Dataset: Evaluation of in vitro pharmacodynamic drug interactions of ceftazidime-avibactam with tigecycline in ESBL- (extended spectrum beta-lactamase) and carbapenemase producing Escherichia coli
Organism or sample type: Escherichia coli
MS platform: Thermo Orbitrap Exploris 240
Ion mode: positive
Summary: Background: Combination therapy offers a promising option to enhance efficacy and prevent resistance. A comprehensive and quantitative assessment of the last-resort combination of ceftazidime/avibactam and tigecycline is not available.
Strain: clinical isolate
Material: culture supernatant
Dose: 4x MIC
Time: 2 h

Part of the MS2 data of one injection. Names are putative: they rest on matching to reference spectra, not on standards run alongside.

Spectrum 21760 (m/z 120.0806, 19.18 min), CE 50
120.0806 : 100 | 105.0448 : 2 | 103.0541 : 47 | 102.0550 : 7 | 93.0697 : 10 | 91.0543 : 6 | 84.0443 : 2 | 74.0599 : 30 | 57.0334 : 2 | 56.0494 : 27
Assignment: Composition C8H10N+; not identified further. May be an in-source fragment.

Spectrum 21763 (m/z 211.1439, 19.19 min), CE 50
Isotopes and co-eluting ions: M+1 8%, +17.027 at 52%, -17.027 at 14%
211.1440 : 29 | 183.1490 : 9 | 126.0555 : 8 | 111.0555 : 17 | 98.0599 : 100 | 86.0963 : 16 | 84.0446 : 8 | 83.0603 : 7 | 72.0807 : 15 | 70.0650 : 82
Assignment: Composition C11H19N2O2+; not identified further.

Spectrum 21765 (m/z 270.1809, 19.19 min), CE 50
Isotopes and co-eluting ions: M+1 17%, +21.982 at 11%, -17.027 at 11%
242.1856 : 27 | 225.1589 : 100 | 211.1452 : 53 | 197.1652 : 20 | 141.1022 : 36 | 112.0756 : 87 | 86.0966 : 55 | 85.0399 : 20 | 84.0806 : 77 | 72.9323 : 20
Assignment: Composition C13H24N3O3+; not identified further. Class: Carboxylic acids and derivatives.

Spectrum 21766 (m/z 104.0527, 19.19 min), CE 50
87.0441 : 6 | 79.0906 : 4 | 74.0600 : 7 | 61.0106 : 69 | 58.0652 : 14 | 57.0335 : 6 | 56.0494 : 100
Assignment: C4H10NS+; most likely C4H9NS as [M+H]+. No structure assigned.
Candidates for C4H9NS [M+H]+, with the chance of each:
  CSCCC=N (in silico), p=0.17
  1-(methylsulfanylmethyl)aziridine, CSCN1CC1, p=0.10
  N-(methylsulfanylmethyl)ethenamine, C=CNCSC, p=0.05
  other, p=0.68

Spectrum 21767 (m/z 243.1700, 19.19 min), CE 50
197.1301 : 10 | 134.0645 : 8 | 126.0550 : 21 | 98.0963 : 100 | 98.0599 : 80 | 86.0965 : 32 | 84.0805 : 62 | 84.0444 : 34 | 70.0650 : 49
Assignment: Composition C12H23N2O3+; not identified further.

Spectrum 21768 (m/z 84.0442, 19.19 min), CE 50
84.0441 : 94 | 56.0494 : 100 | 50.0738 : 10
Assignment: Composition C4H6NO+; not identified further. May be an in-source fragment.

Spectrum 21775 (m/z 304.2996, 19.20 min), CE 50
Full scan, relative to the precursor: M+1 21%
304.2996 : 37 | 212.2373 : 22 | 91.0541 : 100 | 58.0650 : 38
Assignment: Benzododecinium, CCCCCCCCCCCC[N+](C)(C)Cc1ccccc1 or a close isomer (C21H38N, [M]+). Class: Benzene and substituted derivatives.
Candidates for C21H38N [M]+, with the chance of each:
  Benzododecinium, CCCCCCCCCCCC[N+](C)(C)Cc1ccccc1, p=0.97
  other, p=0.03

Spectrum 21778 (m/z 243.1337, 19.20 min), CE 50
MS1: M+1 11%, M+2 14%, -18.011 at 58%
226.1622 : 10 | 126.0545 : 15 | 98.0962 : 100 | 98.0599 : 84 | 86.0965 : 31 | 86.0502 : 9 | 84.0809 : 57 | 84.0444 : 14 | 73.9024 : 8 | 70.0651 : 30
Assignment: Composition C11H19N2O4+; not identified further.

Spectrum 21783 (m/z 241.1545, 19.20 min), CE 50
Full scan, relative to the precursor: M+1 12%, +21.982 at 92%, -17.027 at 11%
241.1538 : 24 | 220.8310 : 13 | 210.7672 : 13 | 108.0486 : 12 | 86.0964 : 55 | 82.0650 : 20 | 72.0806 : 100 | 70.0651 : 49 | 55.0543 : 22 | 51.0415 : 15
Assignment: Composition C12H21N2O3+; not identified further.

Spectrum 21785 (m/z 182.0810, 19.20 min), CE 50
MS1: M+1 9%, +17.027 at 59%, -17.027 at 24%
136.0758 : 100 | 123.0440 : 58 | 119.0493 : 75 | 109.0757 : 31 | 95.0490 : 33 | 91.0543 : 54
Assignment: Putatively Tyrosine (C9H11NO3, [M+H]+): NC(Cc1ccc(O)cc1)C(=O)O

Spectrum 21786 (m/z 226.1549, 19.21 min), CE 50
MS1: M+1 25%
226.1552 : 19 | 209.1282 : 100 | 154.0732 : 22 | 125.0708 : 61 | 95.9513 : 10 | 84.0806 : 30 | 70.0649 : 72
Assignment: Composition C11H20N3O2+; not identified further.

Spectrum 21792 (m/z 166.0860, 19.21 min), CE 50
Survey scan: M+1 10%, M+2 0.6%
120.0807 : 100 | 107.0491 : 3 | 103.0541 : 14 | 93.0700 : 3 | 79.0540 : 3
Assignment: Level 2: Phenylalanine | C9H11NO2 | [M+H]+ | NC(Cc1ccccc1)C(=O)O

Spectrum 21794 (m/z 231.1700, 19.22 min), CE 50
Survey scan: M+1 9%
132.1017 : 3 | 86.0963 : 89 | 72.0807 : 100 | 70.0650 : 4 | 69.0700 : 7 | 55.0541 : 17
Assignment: C11H22N2O3, seen as [M+H]+. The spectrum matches ValylIsoleucine, CCC(C)C(NC(=O)C(N)C(C)C)C(=O)O (MSI level 2). A positional isomer or stereoisomer could give the same spectrum.

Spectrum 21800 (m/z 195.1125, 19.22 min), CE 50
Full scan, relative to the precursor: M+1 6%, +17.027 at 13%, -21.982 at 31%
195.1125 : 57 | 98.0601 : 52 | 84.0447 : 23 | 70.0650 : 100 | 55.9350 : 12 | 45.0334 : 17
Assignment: Composition C10H15N2O2+; not identified further.

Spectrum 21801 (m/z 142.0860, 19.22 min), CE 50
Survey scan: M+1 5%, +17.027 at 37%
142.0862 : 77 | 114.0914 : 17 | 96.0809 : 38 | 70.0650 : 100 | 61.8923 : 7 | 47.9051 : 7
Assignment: Composition C7H12NO2+; not identified further.

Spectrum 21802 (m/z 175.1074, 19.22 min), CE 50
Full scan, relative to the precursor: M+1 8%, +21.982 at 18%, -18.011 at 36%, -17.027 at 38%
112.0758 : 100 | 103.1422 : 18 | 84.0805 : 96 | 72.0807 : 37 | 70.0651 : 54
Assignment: Composition C7H15N2O3+; not identified further.
Candidates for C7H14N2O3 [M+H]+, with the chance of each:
  N-epsilon-Formyl-L-lysine, NC(CCCCNC=O)C(=O)O, p=0.20
  other, p=0.80

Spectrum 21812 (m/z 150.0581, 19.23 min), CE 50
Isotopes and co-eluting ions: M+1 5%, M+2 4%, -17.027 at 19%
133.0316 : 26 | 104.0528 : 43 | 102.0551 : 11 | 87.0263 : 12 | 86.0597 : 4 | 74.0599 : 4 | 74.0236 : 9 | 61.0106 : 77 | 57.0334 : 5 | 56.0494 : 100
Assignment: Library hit: Methionine; C5H11NO2S; [M+H]+; CSCCC(N)C(=O)O.

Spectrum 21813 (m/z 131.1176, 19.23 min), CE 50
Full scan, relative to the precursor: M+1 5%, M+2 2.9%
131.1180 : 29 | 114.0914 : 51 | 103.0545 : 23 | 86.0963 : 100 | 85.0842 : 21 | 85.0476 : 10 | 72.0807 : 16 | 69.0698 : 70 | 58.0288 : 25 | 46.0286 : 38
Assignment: C6H15N2O+; most likely C6H14N2O as [M+H]+. No structure assigned.
Candidates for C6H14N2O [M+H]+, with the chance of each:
  N-(5-aminopentyl)formamide, NCCCCCNC=O, p=0.45
  other, p=0.55

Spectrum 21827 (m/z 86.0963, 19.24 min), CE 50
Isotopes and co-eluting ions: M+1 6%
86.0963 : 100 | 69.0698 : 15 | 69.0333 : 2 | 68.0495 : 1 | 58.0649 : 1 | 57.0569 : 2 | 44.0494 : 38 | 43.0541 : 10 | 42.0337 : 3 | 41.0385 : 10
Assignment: Composition C5H12N+; not identified further.

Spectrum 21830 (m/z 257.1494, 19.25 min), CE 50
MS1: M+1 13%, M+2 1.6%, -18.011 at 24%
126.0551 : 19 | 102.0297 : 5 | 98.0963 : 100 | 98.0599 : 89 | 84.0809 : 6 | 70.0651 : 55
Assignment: Composition C12H21N2O4+; not identified further.
Candidates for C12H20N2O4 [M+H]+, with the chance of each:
  CCC(C)C(NC(=O)C1CCCN1C=O)C(=O)O (in silico), p=0.06
  CC(C)CC(NC(=O)C1CCCN1C=O)C(=O)O (in silico), p=0.04
  other, p=0.90

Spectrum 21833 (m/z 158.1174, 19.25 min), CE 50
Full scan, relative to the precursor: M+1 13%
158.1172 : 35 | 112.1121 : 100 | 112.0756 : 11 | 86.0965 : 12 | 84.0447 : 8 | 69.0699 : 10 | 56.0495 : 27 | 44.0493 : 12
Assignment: C8H16NO2+; most likely C8H15NO2 as [M+H]+. No structure assigned.
Candidates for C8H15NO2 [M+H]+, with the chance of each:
  2-(ethenylamino)-4-methylpentanoic acid, C=CNC(CC(C)C)C(=O)O, p=0.19
  2-methyl-4-(2-methylpropyl)-1,3-oxazolidin-5-one, CC(C)CC1NC(C)OC1=O, p=0.09
  2-(pentylideneamino)propanoic acid, CCCCC=NC(C)C(=O)O, p=0.06
  C=CNC(C(=O)O)C(C)CC (in silico), p=0.05
  other, p=0.61

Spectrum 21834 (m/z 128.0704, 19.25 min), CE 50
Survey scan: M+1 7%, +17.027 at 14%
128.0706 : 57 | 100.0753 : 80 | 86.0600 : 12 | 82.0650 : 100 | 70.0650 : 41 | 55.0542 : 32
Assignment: C6H10NO2+; most likely C6H9NO2 as [M+H]+. No structure assigned.

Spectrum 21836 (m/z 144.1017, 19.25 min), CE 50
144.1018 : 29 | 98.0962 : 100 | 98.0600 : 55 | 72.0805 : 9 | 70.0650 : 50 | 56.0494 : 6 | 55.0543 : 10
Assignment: Composition C7H14NO2+; not identified further.

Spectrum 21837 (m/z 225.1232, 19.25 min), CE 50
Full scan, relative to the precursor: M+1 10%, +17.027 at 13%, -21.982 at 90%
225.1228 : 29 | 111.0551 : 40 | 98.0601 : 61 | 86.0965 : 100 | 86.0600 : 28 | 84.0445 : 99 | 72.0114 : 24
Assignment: Composition C11H17N2O3+; not identified further.

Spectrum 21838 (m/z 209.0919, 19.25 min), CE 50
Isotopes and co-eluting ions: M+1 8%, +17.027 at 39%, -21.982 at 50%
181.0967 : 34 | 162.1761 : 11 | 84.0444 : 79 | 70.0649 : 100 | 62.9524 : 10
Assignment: Composition C10H13N2O3+; not identified further.
Candidates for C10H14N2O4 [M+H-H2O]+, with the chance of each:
  PyroGlu-Pro, O=C1CCC(C(=O)N2CCCC2C(=O)O)N1, p=0.15
  other, p=0.85

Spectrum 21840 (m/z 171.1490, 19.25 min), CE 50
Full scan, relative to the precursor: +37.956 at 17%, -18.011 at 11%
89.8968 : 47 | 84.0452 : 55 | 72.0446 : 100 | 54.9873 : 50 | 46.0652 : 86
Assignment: C9H19N2O+; most likely C9H18N2O as [M+H]+. No structure assigned.

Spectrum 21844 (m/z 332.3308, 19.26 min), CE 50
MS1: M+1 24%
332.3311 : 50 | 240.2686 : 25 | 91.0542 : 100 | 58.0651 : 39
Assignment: Benzyl-dimethyl-tetradecylammonium, CCCCCCCCCCCCCC[N+](C)(C)Cc1ccccc1 or a close isomer (C23H42N, [M]+). Class: Benzene and substituted derivatives.
Candidates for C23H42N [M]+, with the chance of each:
  Benzyl-dimethyl-tetradecylammonium, CCCCCCCCCCCCCC[N+](C)(C)Cc1ccccc1, p=0.97
  other, p=0.03

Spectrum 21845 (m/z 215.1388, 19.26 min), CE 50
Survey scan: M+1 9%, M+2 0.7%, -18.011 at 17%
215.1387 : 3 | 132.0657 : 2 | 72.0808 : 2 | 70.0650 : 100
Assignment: C10H19N2O3+; most likely C10H18N2O3 as [M+H]+. No structure assigned.
Candidates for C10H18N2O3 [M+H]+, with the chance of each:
  H-Pro-Val-OH, CC(C)C(NC(=O)C1CCCN1)C(=O)O, p=0.26
  other, p=0.74

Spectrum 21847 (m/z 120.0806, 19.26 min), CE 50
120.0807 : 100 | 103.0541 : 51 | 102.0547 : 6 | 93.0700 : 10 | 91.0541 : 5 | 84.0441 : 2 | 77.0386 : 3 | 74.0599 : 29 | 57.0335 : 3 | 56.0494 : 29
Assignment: Composition C8H10N+; not identified further. May be an in-source fragment.

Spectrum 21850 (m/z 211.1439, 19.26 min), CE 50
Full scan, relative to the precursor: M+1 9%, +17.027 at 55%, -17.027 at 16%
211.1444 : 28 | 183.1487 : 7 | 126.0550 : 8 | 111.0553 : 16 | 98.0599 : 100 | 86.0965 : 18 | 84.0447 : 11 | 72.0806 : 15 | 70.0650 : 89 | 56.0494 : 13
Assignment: Composition C11H19N2O2+; not identified further. Class: Carboxylic acids and derivatives.
